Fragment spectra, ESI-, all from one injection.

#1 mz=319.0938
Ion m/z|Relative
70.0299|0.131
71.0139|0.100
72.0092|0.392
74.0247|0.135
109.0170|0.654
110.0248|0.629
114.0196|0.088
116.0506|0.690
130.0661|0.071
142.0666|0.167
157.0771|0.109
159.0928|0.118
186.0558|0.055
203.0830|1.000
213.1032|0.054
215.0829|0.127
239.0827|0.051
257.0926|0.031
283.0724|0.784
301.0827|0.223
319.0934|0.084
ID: Assigned ions: 283.0724 C15H11N2O4-, 203.0830 C11H11N2O2-, 116.0506 C8H6N-. Likely formula C15H16N2O6 ([M-H]-, ion C15H15N2O6-). Estimated probability 1.00. Energy setting: 27.5.
Chance of each structure for C15H16N2O6 [M-H]-: O=C(O)CC(O)C(=O)NC(Cc1c[nH]c2ccccc12)C(=O)O (in silico), p=15%; O=C(CC(O)C(=O)O)NC(Cc1c[nH]c2ccccc12)C(=O)O, p=8%; other, p=77%

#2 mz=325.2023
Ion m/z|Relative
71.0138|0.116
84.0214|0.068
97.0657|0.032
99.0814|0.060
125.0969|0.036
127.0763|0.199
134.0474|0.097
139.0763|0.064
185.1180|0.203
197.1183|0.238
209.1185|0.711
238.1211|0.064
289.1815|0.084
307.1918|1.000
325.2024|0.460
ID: Main product ions: 307.1918 C18H27O4-, 209.1185 C12H17O3-. Likely formula C18H30O5 ([M-H]-, ion C18H29O5-). Estimated probability 0.98. Energy setting: 27.5.

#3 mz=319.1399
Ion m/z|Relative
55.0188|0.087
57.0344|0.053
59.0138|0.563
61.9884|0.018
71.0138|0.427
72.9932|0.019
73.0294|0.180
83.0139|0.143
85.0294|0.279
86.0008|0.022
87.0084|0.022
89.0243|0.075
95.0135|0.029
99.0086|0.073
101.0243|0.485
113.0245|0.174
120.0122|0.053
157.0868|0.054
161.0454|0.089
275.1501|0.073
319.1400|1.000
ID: Assigned ions: 101.0243 C4H5O3-, 71.0138 C3H3O2-, 59.0138 C2H3O2-. Composition C14H23O8-; not identified further. Estimated probability 1.00. Energy setting: 27.5.

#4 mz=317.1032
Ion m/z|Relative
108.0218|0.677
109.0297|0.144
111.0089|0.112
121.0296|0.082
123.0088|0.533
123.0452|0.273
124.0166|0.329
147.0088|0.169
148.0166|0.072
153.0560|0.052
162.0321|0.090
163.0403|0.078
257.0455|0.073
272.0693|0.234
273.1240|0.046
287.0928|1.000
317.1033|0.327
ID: Main product ions: 287.0928 C16H15O5-, 123.0452 C7H7O2-. Likely formula C17H18O6 ([M-H]-, ion C17H17O6-). Estimated probability 0.99. Energy setting: 27.5.
Chance of each structure for C17H18O6 [M-H]-: Erone, COc1cc(C(=O)C(CO)Oc2ccccc2OC)ccc1O, p=46%; COc1cc(C(=O)C(CO)c2ccc(O)c(OC)c2)ccc1O, p=11%; other, p=43%

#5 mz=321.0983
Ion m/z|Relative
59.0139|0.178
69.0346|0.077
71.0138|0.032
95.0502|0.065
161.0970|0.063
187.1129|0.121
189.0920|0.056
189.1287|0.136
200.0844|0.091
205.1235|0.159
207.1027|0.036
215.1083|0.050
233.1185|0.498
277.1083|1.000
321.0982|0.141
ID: Peaks explained: 277.1083 C15H17O5-, 233.1185 C14H17O3-. Likely formula C16H18O7 ([M-H]-, ion C16H17O7-). Estimated probability 0.94. Energy setting: 27.5.
Chance of each structure for C16H18O7 [M-H]-: Oidiolactone G, CC12CCC(O)C3(C)C(=O)OC(C13)C1OC13C2=CC(=O)OC3O, p=7%; CC12CCCC3(C)C(=CC(=O)O)C4(C(=O)O)OC4C(OC1=O)C23 (in silico), p=5%; other, p=88%

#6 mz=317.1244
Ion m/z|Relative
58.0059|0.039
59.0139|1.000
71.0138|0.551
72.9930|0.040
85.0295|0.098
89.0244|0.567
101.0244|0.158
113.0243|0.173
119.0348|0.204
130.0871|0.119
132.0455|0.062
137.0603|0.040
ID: Assigned ions: 89.0244 C3H5O3-, 71.0138 C3H3O2-, 59.0139 C2H3O2-. Likely formula C14H22O8 ([M-H]-, ion C14H21O8-). Estimated probability 0.99. Energy setting: 27.5.

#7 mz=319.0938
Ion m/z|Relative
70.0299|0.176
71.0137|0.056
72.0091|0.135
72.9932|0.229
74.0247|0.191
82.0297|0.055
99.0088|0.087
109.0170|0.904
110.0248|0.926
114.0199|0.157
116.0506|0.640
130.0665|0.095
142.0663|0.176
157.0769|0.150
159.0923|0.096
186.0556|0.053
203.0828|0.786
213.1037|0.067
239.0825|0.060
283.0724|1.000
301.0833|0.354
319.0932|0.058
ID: Fragment formulas: 301.0833 C15H13N2O5-, 283.0724 C15H11N2O4-, 203.0828 C11H11N2O2-, 116.0506 C8H6N-, 110.0248 C5H4NO2-, 72.9932 C2HO3-. Likely formula C15H16N2O6 ([M-H]-, ion C15H15N2O6-). Estimated probability 1.00. Energy setting: 27.5.
Chance of each structure for C15H16N2O6 [M-H]-: O=C(O)CC(O)C(=O)NC(Cc1c[nH]c2ccccc12)C(=O)O (in silico), p=15%; O=C(CC(O)C(=O)O)NC(Cc1c[nH]c2ccccc12)C(=O)O, p=8%; other, p=77%

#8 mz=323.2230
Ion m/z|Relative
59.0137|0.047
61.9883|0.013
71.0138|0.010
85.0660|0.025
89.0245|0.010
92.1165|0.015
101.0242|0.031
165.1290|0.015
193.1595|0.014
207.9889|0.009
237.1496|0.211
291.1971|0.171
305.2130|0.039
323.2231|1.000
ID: Fragments: 291.1971 C18H27O3-, 237.1496 C14H21O3-, 101.0242 C4H5O3-, 59.0137 C2H3O2-. Likely formula C19H32O4 ([M-H]-, ion C19H31O4-). Estimated probability 0.98. Energy setting: 27.5.

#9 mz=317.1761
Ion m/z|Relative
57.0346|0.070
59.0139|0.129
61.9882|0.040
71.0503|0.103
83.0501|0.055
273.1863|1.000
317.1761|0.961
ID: Main product ions: 273.1863 C18H25O2-, 59.0139 C2H3O2-. Likely formula C19H26O4 ([M-H]-, ion C19H25O4-). Estimated probability 0.86. Energy setting: 27.5.

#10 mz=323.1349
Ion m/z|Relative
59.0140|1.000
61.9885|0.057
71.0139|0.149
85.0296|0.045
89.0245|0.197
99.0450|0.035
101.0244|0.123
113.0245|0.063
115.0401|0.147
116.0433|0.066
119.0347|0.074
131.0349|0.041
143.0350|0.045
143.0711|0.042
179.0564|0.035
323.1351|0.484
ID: Peaks explained: 115.0401 C5H7O3-, 89.0245 C3H5O3-, 71.0139 C3H3O2-, 59.0140 C2H3O2-. Composition C13H23O9-; not identified further. Estimated probability 1.00. Energy setting: 27.5.

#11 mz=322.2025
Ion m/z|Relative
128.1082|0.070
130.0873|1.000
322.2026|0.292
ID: Main product ions: 130.0873 C6H12NO2-, 128.1082 C7H14NO-. Likely formula C18H29NO4 ([M-H]-, ion C18H28NO4-). Likely class: Carboxylic acids and derivatives. Estimated probability 0.98. Energy setting: 27.5.
Chance of each structure for C18H29NO4 [M-H]-: JA-L-Ile, CCC=CCC1C(=O)CCC1CC(=O)NC(C(=O)O)C(C)CC, p=30%; CCC=CCC1C(=O)CCC1CC(=O)NC(CC(C)C)C(=O)O, p=13%; other, p=57%

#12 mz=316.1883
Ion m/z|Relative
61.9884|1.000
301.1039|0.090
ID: No confident match or formula. Energy setting: 27.5.

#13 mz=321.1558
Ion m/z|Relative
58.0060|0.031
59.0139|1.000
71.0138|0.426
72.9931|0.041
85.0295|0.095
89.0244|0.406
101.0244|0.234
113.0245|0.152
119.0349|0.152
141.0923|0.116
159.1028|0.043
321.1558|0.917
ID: Likely formula C14H26O8 ([M-H]-, ion C14H25O8-). Estimated probability 0.99. Energy setting: 27.5.

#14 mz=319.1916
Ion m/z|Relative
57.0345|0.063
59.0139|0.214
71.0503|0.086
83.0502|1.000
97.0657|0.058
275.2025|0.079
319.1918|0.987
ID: Peaks explained: 83.0502 C5H7O-, 71.0503 C4H7O-, 59.0139 C2H3O2-, 57.0345 C3H5O-. Likely formula C19H28O4 ([M-H]-, ion C19H27O4-). Estimated probability 0.97. Energy setting: 27.5.

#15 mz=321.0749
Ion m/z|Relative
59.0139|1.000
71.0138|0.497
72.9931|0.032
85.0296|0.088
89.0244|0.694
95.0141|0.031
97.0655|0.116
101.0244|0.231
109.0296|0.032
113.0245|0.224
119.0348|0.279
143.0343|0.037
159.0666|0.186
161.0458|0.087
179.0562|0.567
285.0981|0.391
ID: Fragments: 285.0981 C13H17O7-, 179.0562 C6H11O6-, 119.0348 C4H7O4-, 89.0244 C3H5O3-, 71.0138 C3H3O2-, 59.0139 C2H3O2-. Level 3: related to the [M+Cl]- ion of Orcinol gentiobioside, Cc1cc(O)cc(OC2OC(COC3OC(CO)C(O)C(O)C3O)C(O)C(O)C2O)c1, with -C6H10O5 (-162.0528 Da). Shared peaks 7, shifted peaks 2. That gives C13H18O7 ([M+Cl]-). The link is tentative. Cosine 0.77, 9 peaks. Energy setting: 27.5.

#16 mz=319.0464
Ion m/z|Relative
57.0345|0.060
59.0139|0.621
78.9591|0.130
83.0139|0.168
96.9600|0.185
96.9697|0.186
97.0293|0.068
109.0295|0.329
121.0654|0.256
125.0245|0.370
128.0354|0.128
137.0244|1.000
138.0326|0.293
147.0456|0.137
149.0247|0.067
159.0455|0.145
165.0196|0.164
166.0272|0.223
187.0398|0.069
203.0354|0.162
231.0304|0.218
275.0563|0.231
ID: Assigned ions: 137.0244 C7H5O3-, 59.0139 C2H3O2-. Likely formula C15H12O8 ([M-H]-, ion C15H11O8-). Estimated probability 0.95. Energy setting: 27.5.
Chance of each structure for C15H12O8 [M-H]-: fuzhuanin A, O=C(O)c1cc(C2Oc3cc(O)cc(O)c3CC2O)cc(=O)o1, p=22%; O=C(O)CC1OC(=O)C=C1C1COc2cc(O)cc(O)c2C1=O, p=16%; O=c1cc(C2Oc3cc(O)cc(O)c3CC2O)cc(O)c(=O)o1, p=8%; other, p=54%

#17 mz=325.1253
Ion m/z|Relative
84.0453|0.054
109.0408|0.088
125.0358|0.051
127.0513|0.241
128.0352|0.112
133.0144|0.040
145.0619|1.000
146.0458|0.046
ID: Peaks explained: 145.0619 C5H9N2O3-, 127.0513 C5H7N2O2-. Level 4: C11H21N2O9-. Energy setting: 27.5.

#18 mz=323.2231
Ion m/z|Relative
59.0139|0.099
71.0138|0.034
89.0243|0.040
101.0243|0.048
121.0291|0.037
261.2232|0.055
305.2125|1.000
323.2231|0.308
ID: Likely formula C19H32O4 ([M-H]-, ion C19H31O4-). Estimated probability 0.96. Energy setting: 27.5.

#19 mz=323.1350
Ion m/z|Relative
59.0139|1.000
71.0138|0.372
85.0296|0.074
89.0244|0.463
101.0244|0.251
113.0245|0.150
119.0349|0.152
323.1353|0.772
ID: Assigned ions: 89.0244 C3H5O3-, 71.0138 C3H3O2-, 59.0139 C2H3O2-. Likely formula C13H24O9 ([M-H]-, ion C13H23O9-). Estimated probability 0.97. Energy setting: 27.5.

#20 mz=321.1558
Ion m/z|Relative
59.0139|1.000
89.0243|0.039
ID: Likely formula C14H26O8 ([M-H]-, ion C14H25O8-). Estimated probability 0.72. Energy setting: 27.5.

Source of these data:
Species named by the depositors: Manihot esculenta
Acquired on: Q Exactive
Project: Reference metabolome of Manihot esculenta, several tissues, redundant spectra removed
